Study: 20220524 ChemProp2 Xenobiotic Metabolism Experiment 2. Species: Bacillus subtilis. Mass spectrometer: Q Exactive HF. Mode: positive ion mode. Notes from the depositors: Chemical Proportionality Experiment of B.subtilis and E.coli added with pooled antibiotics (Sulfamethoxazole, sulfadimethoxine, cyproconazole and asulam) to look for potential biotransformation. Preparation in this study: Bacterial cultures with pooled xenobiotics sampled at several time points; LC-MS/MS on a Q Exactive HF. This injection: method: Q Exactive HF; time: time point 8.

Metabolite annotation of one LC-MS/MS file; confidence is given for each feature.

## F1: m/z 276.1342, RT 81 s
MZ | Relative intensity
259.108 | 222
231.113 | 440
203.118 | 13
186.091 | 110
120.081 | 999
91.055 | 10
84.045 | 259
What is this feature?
Composition C14H18N3O3+; not identified further. Likely class: Carboxylic acids and derivatives. Estimated probability 1.00.
Fragment ions: m/z 259.108 C14H15N2O3+ | m/z 231.113 C13H15N2O2+ | m/z 186.091 C12H12NO+ | m/z 120.081 C8H10N+ | m/z 84.045 C4H6NO+
Ranked candidates for C14H17N3O3 [M+H]+: Cyclo(S-Phe-S-Gln), NC(=O)CCC1NC(=O)C(Cc2ccccc2)NC1=O: 0.30 | not listed: 0.70

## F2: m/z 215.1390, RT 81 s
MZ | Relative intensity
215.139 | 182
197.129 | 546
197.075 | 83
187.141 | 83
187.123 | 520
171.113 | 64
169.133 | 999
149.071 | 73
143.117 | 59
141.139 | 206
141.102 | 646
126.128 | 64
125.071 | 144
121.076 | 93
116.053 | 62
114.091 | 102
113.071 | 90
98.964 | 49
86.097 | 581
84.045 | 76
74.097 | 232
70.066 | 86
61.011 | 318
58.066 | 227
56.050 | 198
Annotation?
C10H19N2O3+; most likely C10H18N2O3 as [M+H]+. No structure assigned. Estimated probability 0.99.
Fragment ions: m/z 215.139 C10H19N2O3+ (precursor) | m/z 197.129 C10H17N2O2+ | m/z 171.113 C8H15N2O2+ | m/z 169.133 C9H17N2O+ | m/z 149.071 C8H9N2O+ | m/z 141.139 C8H17N2+ | m/z 141.102 C7H13N2O+ | m/z 126.128 C8H16N+ | m/z 125.071 C6H9N2O+ | m/z 121.076 C7H9N2+ | m/z 114.091 C6H12NO+ | m/z 113.071 C5H9N2O+ | m/z 86.097 C5H12N+ | m/z 84.045 C4H6NO+ | m/z 74.097 C4H12N+ | m/z 70.066 C4H8N+ | m/z 58.066 C3H8N+ | m/z 56.050 C3H6N+
Ranked candidates for C10H18N2O3 [M+H]+: 3-butan-2-yl-6-(1-hydroxyethyl)piperazine-2,5-dione, CCC(C)C1NC(=O)C(C(C)O)NC1=O (in silico): 0.09 | CC(C)CC1NC(=O)C(C(C)O)NC1=O: 0.07 | not listed: 0.84

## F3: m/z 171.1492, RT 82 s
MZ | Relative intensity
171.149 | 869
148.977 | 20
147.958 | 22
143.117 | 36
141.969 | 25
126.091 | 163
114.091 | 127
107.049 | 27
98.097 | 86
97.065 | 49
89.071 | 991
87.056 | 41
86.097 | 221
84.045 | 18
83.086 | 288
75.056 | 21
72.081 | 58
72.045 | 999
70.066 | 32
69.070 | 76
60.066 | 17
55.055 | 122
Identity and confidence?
C9H19N2O+; most likely C9H18N2O as [M+H]+. No structure assigned. Estimated probability 0.94.
Fragment ions: m/z 171.149 C9H19N2O+ (precursor) | m/z 126.091 C7H12NO+ | m/z 114.091 C6H12NO+ | m/z 98.097 C6H12N+ | m/z 97.065 C6H9O+ | m/z 89.071 C3H9N2O+ | m/z 87.056 C3H7N2O+ | m/z 86.097 C5H12N+ | m/z 83.086 C6H11+ | m/z 72.081 C4H10N+ | m/z 72.045 C3H6NO+ | m/z 69.070 C5H9+ | m/z 55.055 C4H7+
Ranked candidates for C9H18N2O [M+H]+: 3-Cyclohexyl-1,1-dimethylurea, CN(C)C(=O)NC1CCCCC1: 0.38 | not listed: 0.62

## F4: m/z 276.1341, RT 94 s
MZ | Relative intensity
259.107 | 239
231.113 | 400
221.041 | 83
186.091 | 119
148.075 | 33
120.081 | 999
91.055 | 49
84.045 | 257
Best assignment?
Composition C14H18N3O3+; not identified further. Estimated probability 1.00.
Fragment ions: m/z 259.107 C14H15N2O3+ | m/z 231.113 C13H15N2O2+ | m/z 186.091 C12H12NO+ | m/z 120.081 C8H10N+ | m/z 91.055 C7H7+ | m/z 84.045 C4H6NO+
Ranked candidates for C14H17N3O3 [M+H]+: Cyclo(S-Phe-S-Gln), NC(=O)CCC1NC(=O)C(Cc2ccccc2)NC1=O: 0.30 | not listed: 0.70

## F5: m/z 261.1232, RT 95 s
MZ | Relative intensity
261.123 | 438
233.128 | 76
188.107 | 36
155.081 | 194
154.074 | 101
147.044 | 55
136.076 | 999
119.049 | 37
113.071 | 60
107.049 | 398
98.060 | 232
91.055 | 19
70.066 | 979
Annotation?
Putatively cyclo(tyrosyl-prolyl) (C14H16N2O3, [M+H]+): C1(=O)C(Cc2ccc(O)cc2)N=C(O)C2CCCN12.
Fragment ions: m/z 261.123 C14H17N2O3+ (precursor) | m/z 233.128 C13H17N2O2+ | m/z 188.107 C12H14NO+ | m/z 155.081 C7H11N2O2+ | m/z 154.074 C7H10N2O2+• | m/z 147.044 C9H7O2+ | m/z 136.076 C8H10NO+ tyrosine immonium | m/z 119.049 C8H7O+ | m/z 113.071 C5H9N2O+ | m/z 107.049 C7H7O+ hydroxybenzyl | m/z 98.060 C5H8NO+ | m/z 70.066 C4H8N+ pyrrolinium (proline/pyrrolidine immonium)

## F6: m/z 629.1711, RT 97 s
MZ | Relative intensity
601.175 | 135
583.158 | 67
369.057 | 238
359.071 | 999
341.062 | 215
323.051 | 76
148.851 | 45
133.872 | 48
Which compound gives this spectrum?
Unassigned.

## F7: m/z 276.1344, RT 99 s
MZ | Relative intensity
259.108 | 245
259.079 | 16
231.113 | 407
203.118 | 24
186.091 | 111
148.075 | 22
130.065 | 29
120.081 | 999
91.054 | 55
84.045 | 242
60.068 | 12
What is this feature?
Composition C14H18N3O3+; not identified further. Likely class: Carboxylic acids and derivatives. Estimated probability 1.00.
Fragment ions: m/z 259.108 C14H15N2O3+ | m/z 231.113 C13H15N2O2+ | m/z 186.091 C12H12NO+ | m/z 120.081 C8H10N+ | m/z 91.054 C7H7+ | m/z 84.045 C4H6NO+
Ranked candidates for C14H17N3O3 [M+H]+: Cyclo(S-Phe-S-Gln), NC(=O)CCC1NC(=O)C(Cc2ccccc2)NC1=O: 0.30 | not listed: 0.70

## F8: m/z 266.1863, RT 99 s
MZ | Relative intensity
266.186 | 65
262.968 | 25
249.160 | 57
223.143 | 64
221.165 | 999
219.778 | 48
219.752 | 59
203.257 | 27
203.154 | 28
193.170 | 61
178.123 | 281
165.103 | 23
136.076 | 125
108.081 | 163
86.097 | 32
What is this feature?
Ion formula probably C14H24N3O2+. Estimated probability 0.82.
Fragment ions: m/z 266.186 C14H24N3O2+ (precursor) | m/z 249.160 C14H21N2O2+ | m/z 221.165 C13H21N2O+ | m/z 193.170 C12H21N2+ | m/z 178.123 C11H16NO+ | m/z 136.076 C8H10NO+ | m/z 108.081 C7H10N+

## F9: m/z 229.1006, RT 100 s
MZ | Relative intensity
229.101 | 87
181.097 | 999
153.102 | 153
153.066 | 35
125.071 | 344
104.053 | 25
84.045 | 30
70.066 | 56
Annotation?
Composition C10H17N2O2S+; not identified further. Estimated probability 1.00.
Fragment ions: m/z 229.101 C10H17N2O2S+ (precursor) | m/z 181.097 C9H13N2O2+ | m/z 153.102 C8H13N2O+ | m/z 125.071 C6H9N2O+ | m/z 70.066 C4H8N+

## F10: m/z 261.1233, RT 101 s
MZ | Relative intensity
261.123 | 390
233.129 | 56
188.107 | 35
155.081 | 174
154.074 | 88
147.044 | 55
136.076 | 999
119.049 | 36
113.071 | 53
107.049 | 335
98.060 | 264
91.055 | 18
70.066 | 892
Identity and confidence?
[M+H]+, C14H16N2O3, N12CCCC1C(O)=NC(Cc1ccc(O)cc1)C2=O, cyclo(tyrosyl-prolyl) [level 2].
Fragment ions: m/z 261.123 C14H17N2O3+ (precursor) | m/z 233.129 C13H17N2O2+ | m/z 188.107 C12H14NO+ | m/z 155.081 C7H11N2O2+ | m/z 147.044 C9H7O2+ | m/z 136.076 C8H10NO+ tyrosine immonium | m/z 119.049 C8H7O+ | m/z 113.071 C5H9N2O+ | m/z 107.049 C7H7O+ hydroxybenzyl | m/z 98.060 C5H8NO+ | m/z 70.066 C4H8N+ pyrrolinium (proline/pyrrolidine immonium)

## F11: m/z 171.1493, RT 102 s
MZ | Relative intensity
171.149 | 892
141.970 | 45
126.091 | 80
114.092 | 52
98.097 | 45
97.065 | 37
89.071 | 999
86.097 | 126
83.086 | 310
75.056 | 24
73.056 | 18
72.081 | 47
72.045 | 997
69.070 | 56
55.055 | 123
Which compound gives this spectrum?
C9H19N2O+; most likely C9H18N2O as [M+H]+. No structure assigned. Estimated probability 0.94.
Fragment ions: m/z 171.149 C9H19N2O+ (precursor) | m/z 126.091 C7H12NO+ | m/z 114.092 C6H12NO+ | m/z 98.097 C6H12N+ | m/z 89.071 C3H9N2O+ | m/z 86.097 C5H12N+ | m/z 83.086 C6H11+ | m/z 72.081 C4H10N+ | m/z 72.045 C3H6NO+ | m/z 69.070 C5H9+ | m/z 55.055 C4H7+
Ranked candidates for C9H18N2O [M+H]+: 3-Cyclohexyl-1,1-dimethylurea, CN(C)C(=O)NC1CCCCC1: 0.38 | not listed: 0.62

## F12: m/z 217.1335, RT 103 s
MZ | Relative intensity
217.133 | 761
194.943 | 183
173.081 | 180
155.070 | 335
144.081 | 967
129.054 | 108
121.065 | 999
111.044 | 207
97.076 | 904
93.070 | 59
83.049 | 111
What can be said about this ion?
Composition C13H17N2O+; not identified further. Estimated probability 0.99.
Fragment ions: m/z 217.133 C13H17N2O+ (precursor) | m/z 144.081 C10H10N+ | m/z 121.065 C8H9O+ | m/z 97.076 C5H9N2+ | m/z 93.070 C7H9+ | m/z 83.049 C5H7O+

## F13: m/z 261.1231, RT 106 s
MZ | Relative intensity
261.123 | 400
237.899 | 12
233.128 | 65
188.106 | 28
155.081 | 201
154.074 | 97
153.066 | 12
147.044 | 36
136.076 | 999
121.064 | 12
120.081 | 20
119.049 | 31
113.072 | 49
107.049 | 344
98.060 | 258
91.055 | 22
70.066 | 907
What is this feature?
C14H16N2O3, seen as [M+H]+. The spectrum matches cyclo(tyrosyl-prolyl), O=C1C(Cc2ccc(O)cc2)N=C(O)C2CCCN12 (MSI level 2).
Fragment ions: m/z 261.123 C14H17N2O3+ (precursor) | m/z 233.128 C13H17N2O2+ | m/z 188.106 C12H14NO+ | m/z 155.081 C7H11N2O2+ | m/z 147.044 C9H7O2+ | m/z 136.076 C8H10NO+ tyrosine immonium | m/z 119.049 C8H7O+ | m/z 113.072 C5H9N2O+ | m/z 107.049 C7H7O+ hydroxybenzyl | m/z 98.060 C5H8NO+ | m/z 70.066 C4H8N+ pyrrolinium (proline/pyrrolidine immonium)

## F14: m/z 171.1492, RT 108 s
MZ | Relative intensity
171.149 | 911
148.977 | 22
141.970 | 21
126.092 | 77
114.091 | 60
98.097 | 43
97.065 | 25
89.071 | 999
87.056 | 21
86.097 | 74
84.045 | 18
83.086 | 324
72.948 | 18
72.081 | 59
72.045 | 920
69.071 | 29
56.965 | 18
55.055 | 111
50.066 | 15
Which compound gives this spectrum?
C9H19N2O+; most likely C9H18N2O as [M+H]+. No structure assigned. Estimated probability 0.94.
Fragment ions: m/z 171.149 C9H19N2O+ (precursor) | m/z 126.092 C7H12NO+ | m/z 114.091 C6H12NO+ | m/z 98.097 C6H12N+ | m/z 89.071 C3H9N2O+ | m/z 86.097 C5H12N+ | m/z 83.086 C6H11+ | m/z 72.081 C4H10N+ | m/z 72.045 C3H6NO+ | m/z 55.055 C4H7+
Ranked candidates for C9H18N2O [M+H]+: 3-Cyclohexyl-1,1-dimethylurea, CN(C)C(=O)NC1CCCCC1: 0.38 | not listed: 0.62

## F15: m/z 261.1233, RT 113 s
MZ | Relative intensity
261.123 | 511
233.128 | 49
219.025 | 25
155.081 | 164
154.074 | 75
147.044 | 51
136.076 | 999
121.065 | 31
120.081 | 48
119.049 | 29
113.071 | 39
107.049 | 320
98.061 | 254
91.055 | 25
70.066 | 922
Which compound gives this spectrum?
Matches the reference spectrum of cyclo(tyrosyl-prolyl). Formula C14H16N2O3, ion [M+H]+, structure O=C1C(Cc2ccc(O)cc2)N=C(O)C2CCCN12.
Fragment ions: m/z 261.123 C14H17N2O3+ (precursor) | m/z 233.128 C13H17N2O2+ | m/z 155.081 C7H11N2O2+ | m/z 147.044 C9H7O2+ | m/z 136.076 C8H10NO+ tyrosine immonium | m/z 119.049 C8H7O+ | m/z 113.071 C5H9N2O+ | m/z 107.049 C7H7O+ hydroxybenzyl | m/z 98.061 C5H8NO+ | m/z 70.066 C4H8N+ pyrrolinium (proline/pyrrolidine immonium)

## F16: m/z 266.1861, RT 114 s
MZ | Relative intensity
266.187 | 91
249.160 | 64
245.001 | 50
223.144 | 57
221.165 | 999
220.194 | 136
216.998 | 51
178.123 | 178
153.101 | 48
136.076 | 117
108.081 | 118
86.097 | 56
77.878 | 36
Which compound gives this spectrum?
Ion formula probably C14H24N3O2+. Estimated probability 0.82.
Fragment ions: m/z 266.187 C14H24N3O2+ (precursor) | m/z 249.160 C14H21N2O2+ | m/z 223.144 C12H19N2O2+ | m/z 221.165 C13H21N2O+ | m/z 178.123 C11H16NO+ | m/z 136.076 C8H10NO+ | m/z 108.081 C7H10N+ | m/z 86.097 C5H12N+

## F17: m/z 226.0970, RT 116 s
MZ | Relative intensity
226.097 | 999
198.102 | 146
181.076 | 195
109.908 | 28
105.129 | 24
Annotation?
C13H12N3O+; most likely C13H11N3O as [M+H]+. No structure assigned. Estimated probability 0.94.
Fragment ions: m/z 226.097 C13H12N3O+ (precursor) | m/z 198.102 C12H12N3+ | m/z 181.076 C12H9N2+

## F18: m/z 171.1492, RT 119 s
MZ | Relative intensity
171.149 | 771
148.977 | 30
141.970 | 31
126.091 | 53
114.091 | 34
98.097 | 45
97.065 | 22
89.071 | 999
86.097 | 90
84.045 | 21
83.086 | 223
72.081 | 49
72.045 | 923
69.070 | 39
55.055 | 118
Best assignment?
C9H19N2O+; most likely C9H18N2O as [M+H]+. No structure assigned. Estimated probability 0.94.
Fragment ions: m/z 171.149 C9H19N2O+ (precursor) | m/z 126.091 C7H12NO+ | m/z 98.097 C6H12N+ | m/z 89.071 C3H9N2O+ | m/z 86.097 C5H12N+ | m/z 83.086 C6H11+ | m/z 72.081 C4H10N+ | m/z 72.045 C3H6NO+ | m/z 55.055 C4H7+
Ranked candidates for C9H18N2O [M+H]+: 3-Cyclohexyl-1,1-dimethylurea, CN(C)C(=O)NC1CCCCC1: 0.38 | not listed: 0.62

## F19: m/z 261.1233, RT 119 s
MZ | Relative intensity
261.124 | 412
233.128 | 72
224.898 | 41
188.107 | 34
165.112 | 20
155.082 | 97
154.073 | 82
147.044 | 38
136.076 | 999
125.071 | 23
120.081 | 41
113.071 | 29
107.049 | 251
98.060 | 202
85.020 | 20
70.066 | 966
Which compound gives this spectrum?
Putatively cyclo(tyrosyl-prolyl) (C14H16N2O3, [M+H]+): O=C1C(Cc2ccc(O)cc2)N=C(O)C2CCCN12.
Fragment ions: m/z 261.124 C14H17N2O3+ (precursor) | m/z 233.128 C13H17N2O2+ | m/z 188.107 C12H14NO+ | m/z 155.082 C7H11N2O2+ | m/z 147.044 C9H7O2+ | m/z 136.076 C8H10NO+ tyrosine immonium | m/z 113.071 C5H9N2O+ | m/z 107.049 C7H7O+ hydroxybenzyl | m/z 98.060 C5H8NO+ | m/z 70.066 C4H8N+ pyrrolinium (proline/pyrrolidine immonium)

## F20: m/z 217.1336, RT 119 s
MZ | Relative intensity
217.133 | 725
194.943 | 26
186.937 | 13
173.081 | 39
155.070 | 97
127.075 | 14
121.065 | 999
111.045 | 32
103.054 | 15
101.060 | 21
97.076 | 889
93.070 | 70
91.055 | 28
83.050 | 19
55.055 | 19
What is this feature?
Composition C13H17N2O+; not identified further. Estimated probability 0.98.
Fragment ions: m/z 217.133 C13H17N2O+ (precursor) | m/z 121.065 C8H9O+ | m/z 97.076 C5H9N2+ | m/z 93.070 C7H9+
